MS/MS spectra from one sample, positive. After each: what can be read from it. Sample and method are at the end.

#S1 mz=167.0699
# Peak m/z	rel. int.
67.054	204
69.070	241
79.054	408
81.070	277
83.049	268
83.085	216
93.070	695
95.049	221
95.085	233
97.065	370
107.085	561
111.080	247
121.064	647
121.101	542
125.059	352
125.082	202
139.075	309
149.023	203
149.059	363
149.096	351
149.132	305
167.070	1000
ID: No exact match. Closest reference: 2-(hydroxymethyl)benzoic acid, O=C(O)c1ccccc1CO ([M+H]+ 153.0546), shifted by +14.0157 (+CH2). Formula C9H10O3, [M+H]+. The scaffold is a hypothesis. It comes off at 0.2 min.
Assigned peaks: 67.054: C5H7+ (C4H4O3 lost) | 69.070: C5H9+ (C4H2O3 lost) | 79.054: C6H7+ (C3H4O3 lost) | 81.070: C6H9+ (C3H2O3 lost) | 83.049: C5H7O+ (C4H4O2 lost) | 83.085: C6H11+ (C3O3 lost) | 93.070: C7H9+ (C2H2O3 lost) | 95.049: C6H7O+ (C3H4O2 lost) | 95.085: C7H11+ (C2O3 lost) | 97.065: C6H9O+ (C3H2O2 lost) | 111.080: C7H11O+ (C2O2 lost) | 121.064: C8H9O+ (CH2O2 lost) | 125.059: C7H9O2+ (C2H2O lost) | 139.075: C8H11O2+ (CO lost) | 149.059: C9H9O2+ (H2O lost) | 167.070: precursor

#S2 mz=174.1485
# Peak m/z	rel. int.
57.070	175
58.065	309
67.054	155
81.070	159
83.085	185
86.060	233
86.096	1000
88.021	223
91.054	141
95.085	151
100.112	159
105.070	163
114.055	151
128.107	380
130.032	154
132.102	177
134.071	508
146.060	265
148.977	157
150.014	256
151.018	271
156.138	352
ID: Ion formula C9H20NO2+; adduct and structure open. It comes off at 4.1 min.
Assigned peaks: 57.070: C4H9+ (C5H11NO2 lost) | 58.065: C3H8N+ (C6H12O2 lost) | 67.054: C5H7+ (C4H13NO2 lost) | 81.070: C6H9+ (C3H11NO2 lost) | 83.085: C6H11+ (C3H9NO2 lost) | 86.060: C4H8NO+ (C5H12O lost) | 86.096: C5H12N+ (C4H8O2 lost) | 91.054: C7H7+ (C2H13NO2 lost) | 95.085: C7H11+ (C2H9NO2 lost) | 100.112: C6H14N+ (C3H6O2 lost) | 128.107: C7H14NO+ (C2H6O lost) | 132.102: C6H14NO2+ (C3H6 lost) | 156.138: C9H18NO+ (H2O lost)

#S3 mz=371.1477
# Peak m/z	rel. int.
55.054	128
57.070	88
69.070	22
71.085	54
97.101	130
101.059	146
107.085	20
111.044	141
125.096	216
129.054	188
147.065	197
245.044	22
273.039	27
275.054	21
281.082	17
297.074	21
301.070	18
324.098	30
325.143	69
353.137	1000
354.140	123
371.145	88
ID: Ion formula C21H23O6+; adduct and structure open. It comes off at 6.3 min.
Assigned peaks: 55.054: C4H7+ | 57.070: C4H9+ | 71.085: C5H11+ | 97.101: C7H13+ | 101.059: C5H9O2+ | 111.044: C6H7O2+ | 125.096: C8H13O+ | 129.054: C6H9O3+ | 147.065: C6H11O4+ | 325.143: C20H21O4+ (CH2O2 lost) | 353.137: C21H21O5+ (H2O lost) | 371.145: precursor

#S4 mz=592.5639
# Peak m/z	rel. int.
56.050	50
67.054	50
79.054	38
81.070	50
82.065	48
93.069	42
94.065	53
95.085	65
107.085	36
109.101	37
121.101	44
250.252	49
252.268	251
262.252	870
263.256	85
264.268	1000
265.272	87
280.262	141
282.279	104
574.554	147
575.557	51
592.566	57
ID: Cer 38:2;O2, C38H73NO3, [M+H]+; ceramide by its class-specific fragments. Only the total of carbons and double bonds is known. It comes off at 9.4 min.
Assigned peaks: 56.050: C3H6N+ | 67.054: C5H7+ | 81.070: C6H9+ | 82.065: C5H8N+ | 93.069: C7H9+ | 94.065: C6H8N+ | 95.085: C7H11+ | 121.101: C9H13+ | 250.252: C17H32N+ | 252.268: C17H34N+ | 262.252: C18H32N+ | 264.268: C18H34N+ | 280.262: C18H34NO+ | 282.279: C18H36NO+ | 574.554: C38H72NO2+ (H2O lost) | 592.566: precursor

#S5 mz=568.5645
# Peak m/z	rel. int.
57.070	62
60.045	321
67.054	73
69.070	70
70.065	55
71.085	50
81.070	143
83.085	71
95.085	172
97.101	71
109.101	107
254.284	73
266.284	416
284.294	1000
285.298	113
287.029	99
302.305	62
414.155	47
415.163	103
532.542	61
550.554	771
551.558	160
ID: Level 3: C36H73NO3 | [M+H]+ | Cer 36:0;O2 or isomer. Class: ceramide. It comes off at 9.4 min.
Assigned peaks: 95.085: C7H11+ | 97.101: C7H13+ | 109.101: C8H13+ | 254.284: C17H36N+ | 266.284: C18H36N+ | 284.294: C18H38NO+ | 302.305: C18H40NO2+ | 550.554: C36H72NO2+ (H2O lost)

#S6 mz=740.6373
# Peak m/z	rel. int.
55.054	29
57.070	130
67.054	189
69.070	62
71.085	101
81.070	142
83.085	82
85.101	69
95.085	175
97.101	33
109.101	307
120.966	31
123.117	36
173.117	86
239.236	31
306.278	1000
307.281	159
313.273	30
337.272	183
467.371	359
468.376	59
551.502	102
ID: Ion formula C44H86NO7+; adduct and structure open. Likely class: Glycerolipids. It comes off at 10.2 min.
Assigned peaks: 57.070: C4H9+ | 67.054: C5H7+ | 69.070: C5H9+ | 71.085: C5H11+ | 81.070: C6H9+ | 83.085: C6H11+ | 85.101: C6H13+ | 95.085: C7H11+ | 109.101: C8H13+ | 173.117: C9H17O3+ | 306.278: C20H36NO+ | 337.272: C21H37O3+ | 467.371: C28H51O5+ | 551.502: C35H67O4+ (C9H19NO3 lost)

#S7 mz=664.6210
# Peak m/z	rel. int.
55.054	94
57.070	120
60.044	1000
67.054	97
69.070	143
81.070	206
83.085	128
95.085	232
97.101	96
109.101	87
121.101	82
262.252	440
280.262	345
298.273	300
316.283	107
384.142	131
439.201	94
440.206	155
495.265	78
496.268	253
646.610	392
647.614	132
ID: Ion formula C42H82NO4+; adduct and structure open. Likely class: Sphingolipids. It comes off at 10.2 min.
Assigned peaks: 55.054: C4H7+ | 57.070: C4H9+ | 60.044: C2H6NO+ | 67.054: C5H7+ | 69.070: C5H9+ | 81.070: C6H9+ | 83.085: C6H11+ | 95.085: C7H11+ | 97.101: C7H13+ | 109.101: C8H13+ | 121.101: C9H13+ | 262.252: C18H32N+ | 280.262: C18H34NO+ | 298.273: C18H36NO2+ | 316.283: C18H38NO3+ | 646.610: C42H80NO3+ (H2O lost)

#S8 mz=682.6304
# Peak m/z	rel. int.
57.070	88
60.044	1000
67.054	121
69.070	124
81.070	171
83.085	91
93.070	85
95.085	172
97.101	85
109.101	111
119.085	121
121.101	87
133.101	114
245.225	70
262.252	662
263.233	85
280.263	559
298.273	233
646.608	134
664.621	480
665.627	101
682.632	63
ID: Likely formula C42H83NO5 ([M+H]+, ion C42H84NO5+). Likely class: Sphingolipids. It comes off at 11.1 min.
Assigned peaks: 57.070: C4H9+ | 60.044: C2H6NO+ | 67.054: C5H7+ | 69.070: C5H9+ | 81.070: C6H9+ | 83.085: C6H11+ | 93.070: C7H9+ | 95.085: C7H11+ | 97.101: C7H13+ | 109.101: C8H13+ | 119.085: C9H11+ | 121.101: C9H13+ | 133.101: C10H13+ | 245.225: C18H29+ | 262.252: C18H32N+ | 280.263: C18H34NO+ | 298.273: C18H36NO2+ | 664.621: C42H82NO4+ (H2O lost) | 682.632: precursor

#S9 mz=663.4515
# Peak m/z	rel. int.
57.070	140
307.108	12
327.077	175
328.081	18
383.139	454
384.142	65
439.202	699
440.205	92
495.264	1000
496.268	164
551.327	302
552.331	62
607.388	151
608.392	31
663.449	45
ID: Ion formula C42H64O4P+; adduct and structure open. Likely class: Organic phosphoric acids and derivatives. It comes off at 11.3 min.
Assigned peaks: 57.070: C4H9+ | 327.077: C18H16O4P+ | 383.139: C22H24O4P+ | 439.202: C26H32O4P+ | 495.264: C30H40O4P+ (C12H24 lost) | 551.327: C34H48O4P+ (C8H16 lost) | 607.388: C38H56O4P+ (C4H8 lost) | 663.449: precursor

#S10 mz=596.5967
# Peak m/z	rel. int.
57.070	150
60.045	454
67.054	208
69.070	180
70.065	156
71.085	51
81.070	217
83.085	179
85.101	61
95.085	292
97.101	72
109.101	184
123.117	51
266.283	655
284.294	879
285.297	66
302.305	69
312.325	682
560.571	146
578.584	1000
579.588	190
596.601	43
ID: Likely formula C38H77NO3 ([M+H]+, ion C38H78NO3+). Likely class: Sphingolipids. It comes off at 11.4 min.
Assigned peaks: 57.070: C4H9+ | 60.045: C2H6NO+ | 67.054: C5H7+ | 69.070: C5H9+ | 70.065: C4H8N+ | 71.085: C5H11+ | 81.070: C6H9+ | 83.085: C6H11+ | 85.101: C6H13+ | 95.085: C7H11+ | 97.101: C7H13+ | 109.101: C8H13+ | 123.117: C9H15+ | 266.283: C18H36N+ | 284.294: C18H38NO+ | 302.305: C18H40NO2+ | 312.325: C20H42NO+ | 578.584: C38H76NO2+ (H2O lost) | 596.601: precursor

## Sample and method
Mass spectrometer: Q Exactive
This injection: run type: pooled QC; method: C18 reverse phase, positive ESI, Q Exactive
Dataset: Chemical and Genetic Fungal Diversity
Tags: LCMS, ALTERNARIA
Accession: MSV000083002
